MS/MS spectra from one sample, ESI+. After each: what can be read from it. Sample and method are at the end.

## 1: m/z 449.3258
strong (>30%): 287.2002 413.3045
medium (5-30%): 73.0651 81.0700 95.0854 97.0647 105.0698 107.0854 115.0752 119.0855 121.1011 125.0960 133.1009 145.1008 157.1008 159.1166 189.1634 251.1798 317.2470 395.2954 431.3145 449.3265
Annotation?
Ion formula C27H45O5+; adduct and structure open. Estimated probability 1.00. Retention 5.9 min.
Fragment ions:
73.0651 = C4H9O+
81.0700 = C6H9+
95.0854 = C7H11+
97.0647 = C6H9O+
105.0698 = C8H9+
107.0854 = C8H11+
115.0752 = C6H11O2+
119.0855 = C9H11+
121.1011 = C9H13+
125.0960 = C8H13O+
133.1009 = C10H13+
145.1008 = C11H13+
157.1008 = C12H13+
159.1166 = C12H15+
189.1634 = C14H21+
287.2002 = C19H27O2+
317.2470 = C21H33O2+
395.2954 = C27H39O2+
413.3045 = C27H41O3+
431.3145 = C27H43O4+
449.3265 = precursor

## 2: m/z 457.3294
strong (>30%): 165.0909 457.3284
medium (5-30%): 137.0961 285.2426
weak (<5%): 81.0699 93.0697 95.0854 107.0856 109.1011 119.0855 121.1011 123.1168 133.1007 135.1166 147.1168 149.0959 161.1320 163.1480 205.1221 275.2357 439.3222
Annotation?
Ion formula C27H46NaO4+; adduct and structure open. This ion alone may not settle the call. Estimated probability 0.95. Retention 5.9 min.
Fragment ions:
81.0699 = C6H9+
95.0854 = C7H11+
109.1011 = C8H13+
137.0961 = C9H13O+
149.0959 = C10H13O+
165.0909 = C10H13O2+
205.1221 = C13H17O2+
285.2426 = C17H33O3+
457.3284 = precursor

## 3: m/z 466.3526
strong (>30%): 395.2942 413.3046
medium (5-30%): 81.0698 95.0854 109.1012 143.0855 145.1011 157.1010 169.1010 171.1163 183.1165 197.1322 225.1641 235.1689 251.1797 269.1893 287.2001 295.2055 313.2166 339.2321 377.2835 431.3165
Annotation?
Ion formula C27H48NO5+; adduct and structure open. Estimated probability 1.00. Retention 6.0 min.
Fragment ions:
81.0698 = C6H9+
95.0854 = C7H11+
109.1012 = C8H13+
143.0855 = C11H11+
145.1011 = C11H13+
157.1010 = C12H13+
169.1010 = C13H13+
171.1163 = C13H15+
183.1165 = C14H15+
197.1322 = C15H17+
225.1641 = C17H21+
235.1689 = C15H23O2+
251.1797 = C19H23+
377.2835 = C27H37O+
395.2942 = C27H39O2+
413.3046 = C27H41O3+
431.3165 = C27H43O4+

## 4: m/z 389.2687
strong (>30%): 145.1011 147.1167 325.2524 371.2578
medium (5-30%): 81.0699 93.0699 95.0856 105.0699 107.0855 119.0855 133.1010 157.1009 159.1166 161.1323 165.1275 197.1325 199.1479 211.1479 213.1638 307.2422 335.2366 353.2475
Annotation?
Ion formula C24H37O4+; adduct and structure open. Estimated probability 1.00. Retention 6.0 min.
Fragment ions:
81.0699 = C6H9+
93.0699 = C7H9+
95.0856 = C7H11+
105.0699 = C8H9+
107.0855 = C8H11+
119.0855 = C9H11+
133.1010 = C10H13+
145.1011 = C11H13+
147.1167 = C11H15+
157.1009 = C12H13+
159.1166 = C12H15+
161.1323 = C12H17+
165.1275 = C11H17O+
197.1325 = C15H17+
199.1479 = C15H19+
211.1479 = C16H19+
213.1638 = C16H21+
307.2422 = C23H31+
325.2524 = C23H33O+
335.2366 = C24H31O+
353.2475 = C24H33O2+
371.2578 = C24H35O3+

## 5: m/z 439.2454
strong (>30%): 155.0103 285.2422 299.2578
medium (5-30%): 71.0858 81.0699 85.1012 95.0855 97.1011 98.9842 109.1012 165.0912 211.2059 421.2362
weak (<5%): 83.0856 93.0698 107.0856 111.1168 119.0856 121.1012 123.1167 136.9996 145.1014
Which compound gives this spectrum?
Ion formula C20H40O8P+; adduct and structure open. Estimated probability 0.97. Retention 6.0 min.
Fragment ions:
71.0858 = C5H11+
81.0699 = C6H9+
83.0856 = C6H11+
85.1012 = C6H13+
95.0855 = C7H11+
97.1011 = C7H13+
98.9842 = H4O4P+
109.1012 = C8H13+
136.9996 = C3H6O4P+
155.0103 = C3H8O5P+
165.0912 = C10H13O2+
211.2059 = C14H27O+
285.2422 = C17H33O3+
299.2578 = C18H35O3+
421.2362 = C20H38O7P+

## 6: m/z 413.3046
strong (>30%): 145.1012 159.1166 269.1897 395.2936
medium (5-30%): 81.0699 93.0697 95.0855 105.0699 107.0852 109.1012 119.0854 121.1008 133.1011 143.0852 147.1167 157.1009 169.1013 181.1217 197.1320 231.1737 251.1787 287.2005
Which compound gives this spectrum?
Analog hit: diosgenin | CC1CCC2(OC1)OC1CC3C4CC=C5CC(O)CCC5(C)C4CCC3(C)C1C2C | [M+H-H2O]+ | delta +15.9949 | +O. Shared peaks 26, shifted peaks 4. That gives C27H41O3+. The formula is firmer than the structure. Co-elutes with scan 1, which gives this ion as a fragment: possibly formed in the source. Retention 6.0 min.
Fragment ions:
81.0699 = C6H9+
93.0697 = C7H9+
95.0855 = C7H11+
105.0699 = C8H9+
107.0852 = C8H11+
109.1012 = C8H13+
119.0854 = C9H11+
121.1008 = C9H13+
133.1011 = C10H13+
143.0852 = C11H11+
145.1012 = C11H13+
147.1167 = C11H15+
157.1009 = C12H13+
159.1166 = C12H15+
181.1217 = C11H17O2+
231.1737 = C16H23O+
269.1897 = C19H25O+
287.2005 = C19H27O2+
395.2936 = C27H39O2+

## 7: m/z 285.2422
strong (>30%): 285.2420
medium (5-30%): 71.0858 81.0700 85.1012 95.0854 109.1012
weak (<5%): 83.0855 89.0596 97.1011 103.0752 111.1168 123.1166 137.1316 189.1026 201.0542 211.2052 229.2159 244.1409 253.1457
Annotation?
Ion formula C17H33O3+; adduct and structure open. Estimated probability 1.00. Possibly an in-source product of scan 5. Retention 6.0 min.
Fragment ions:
71.0858 = C5H11+
81.0700 = C6H9+
83.0855 = C6H11+
85.1012 = C6H13+
95.0854 = C7H11+
97.1011 = C7H13+
103.0752 = C5H11O2+
109.1012 = C8H13+
111.1168 = C8H15+
123.1166 = C9H15+
137.1316 = C10H17+
211.2052 = C14H27O+
229.2159 = C14H29O2+
285.2420 = precursor

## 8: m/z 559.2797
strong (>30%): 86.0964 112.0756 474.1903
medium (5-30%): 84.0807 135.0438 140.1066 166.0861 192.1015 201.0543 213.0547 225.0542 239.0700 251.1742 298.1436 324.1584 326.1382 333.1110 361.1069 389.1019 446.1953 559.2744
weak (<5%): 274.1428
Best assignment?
C33H39N2O6+; most likely C33H38N2O6 as [M+H]+. No structure assigned. Class: Benzodioxoles. Estimated probability 0.99. Retention 5.9 min.
Fragment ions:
84.0807 = C5H10N+
86.0964 = C5H12N+
112.0756 = C6H10NO+
135.0438 = C8H7O2+
140.1066 = C8H14NO+
166.0861 = C9H12NO2+
192.1015 = C11H14NO2+
201.0543 = C12H9O3+
213.0547 = C13H9O3+
225.0542 = C14H9O3+
239.0700 = C15H11O3+
274.1428 = C16H20NO3+
298.1436 = C18H20NO3+
324.1584 = C20H22NO3+
326.1382 = C19H20NO4+
333.1110 = C21H17O4+
361.1069 = C22H17O5+
389.1019 = C23H17O6+
446.1953 = C27H28NO5+
474.1903 = C28H28NO6+
559.2744 = precursor

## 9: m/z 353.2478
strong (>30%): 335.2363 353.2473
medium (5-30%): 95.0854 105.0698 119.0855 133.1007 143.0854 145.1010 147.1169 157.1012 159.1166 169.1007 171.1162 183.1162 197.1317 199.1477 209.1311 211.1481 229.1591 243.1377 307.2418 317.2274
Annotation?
Ion formula C24H33O2+; adduct and structure open. May be an in-source fragment. Estimated probability 1.00. Co-elutes with scan 4, which gives this ion as a fragment: possibly formed in the source. Retention 6.0 min.
Fragment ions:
95.0854 = C7H11+
105.0698 = C8H9+
119.0855 = C9H11+
133.1007 = C10H13+
143.0854 = C11H11+
145.1010 = C11H13+
147.1169 = C11H15+
157.1012 = C12H13+
159.1166 = C12H15+
169.1007 = C13H13+
171.1162 = C13H15+
183.1162 = C14H15+
197.1317 = C15H17+
199.1477 = C15H19+
211.1481 = C16H19+
229.1591 = C16H21O+
243.1377 = C16H19O2+
307.2418 = C23H31+
335.2363 = C24H31O+
353.2473 = precursor

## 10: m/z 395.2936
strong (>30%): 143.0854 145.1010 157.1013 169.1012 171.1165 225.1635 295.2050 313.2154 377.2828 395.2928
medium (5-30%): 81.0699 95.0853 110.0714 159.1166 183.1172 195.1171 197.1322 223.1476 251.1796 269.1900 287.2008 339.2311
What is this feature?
Ion formula C27H39O2+; adduct and structure open. Estimated probability 0.99. May be an in-source fragment of scan 6. Retention 6.0 min.
Fragment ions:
81.0699 = C6H9+
95.0853 = C7H11+
143.0854 = C11H11+
145.1010 = C11H13+
157.1013 = C12H13+
159.1166 = C12H15+
169.1012 = C13H13+
171.1165 = C13H15+
183.1172 = C14H15+
195.1171 = C15H15+
197.1322 = C15H17+
223.1476 = C17H19+
225.1635 = C17H21+
251.1796 = C19H23+
269.1900 = C19H25O+
287.2008 = C19H27O2+
295.2050 = C21H27O+
313.2154 = C21H29O2+
339.2311 = C23H31O2+
377.2828 = C27H37O+
395.2928 = precursor

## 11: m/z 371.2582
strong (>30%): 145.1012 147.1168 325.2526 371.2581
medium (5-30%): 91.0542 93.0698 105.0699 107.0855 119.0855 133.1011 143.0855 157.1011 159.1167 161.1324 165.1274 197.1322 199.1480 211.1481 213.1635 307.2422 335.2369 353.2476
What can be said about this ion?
Ion formula C24H35O3+; adduct and structure open. Estimated probability 1.00. Retention 6.0 min.
Fragment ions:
91.0542 = C7H7+
93.0698 = C7H9+
105.0699 = C8H9+
107.0855 = C8H11+
119.0855 = C9H11+
133.1011 = C10H13+
143.0855 = C11H11+
145.1012 = C11H13+
147.1168 = C11H15+
157.1011 = C12H13+
159.1167 = C12H15+
161.1324 = C12H17+
165.1274 = C11H17O+
197.1322 = C15H17+
199.1480 = C15H19+
211.1481 = C16H19+
213.1635 = C16H21+
307.2422 = C23H31+
325.2526 = C23H33O+
335.2369 = C24H31O+
353.2476 = C24H33O2+
371.2581 = precursor

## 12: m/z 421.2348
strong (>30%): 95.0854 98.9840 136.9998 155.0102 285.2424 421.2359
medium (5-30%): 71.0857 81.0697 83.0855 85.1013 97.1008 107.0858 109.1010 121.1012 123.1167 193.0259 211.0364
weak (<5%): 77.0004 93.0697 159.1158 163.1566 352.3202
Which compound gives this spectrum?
Ion formula C25H34NaO4+; adduct and structure open. This ion alone may not settle the call. Estimated probability 0.91. Retention 6.0 min.
Fragment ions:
71.0857 = C5H11+
81.0697 = C6H9+
83.0855 = C6H11+
85.1013 = C6H13+
93.0697 = C7H9+
95.0854 = C7H11+
97.1008 = C7H13+
107.0858 = C8H11+
109.1010 = C8H13+
121.1012 = C9H13+
123.1167 = C9H15+
159.1158 = C12H15+
193.0259 = C11H6NaO2+
211.0364 = C11H8NaO3+
421.2359 = precursor

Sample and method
Listed for the study as a whole: Homo sapiens, Solanum lycopersicum
MS platform: Q Exactive
Study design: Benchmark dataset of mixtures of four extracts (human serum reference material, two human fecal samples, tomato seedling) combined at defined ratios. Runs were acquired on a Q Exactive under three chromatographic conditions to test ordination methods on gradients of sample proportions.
Group: mixture percent fecal 1_fecal 2_tomato_serum: 0_75_0_25
Extract: 70/30 methanol/water, SPE
Method: C18-polar chromatography, positive mode, Q Exactive
Material: mixture of extracts
Study: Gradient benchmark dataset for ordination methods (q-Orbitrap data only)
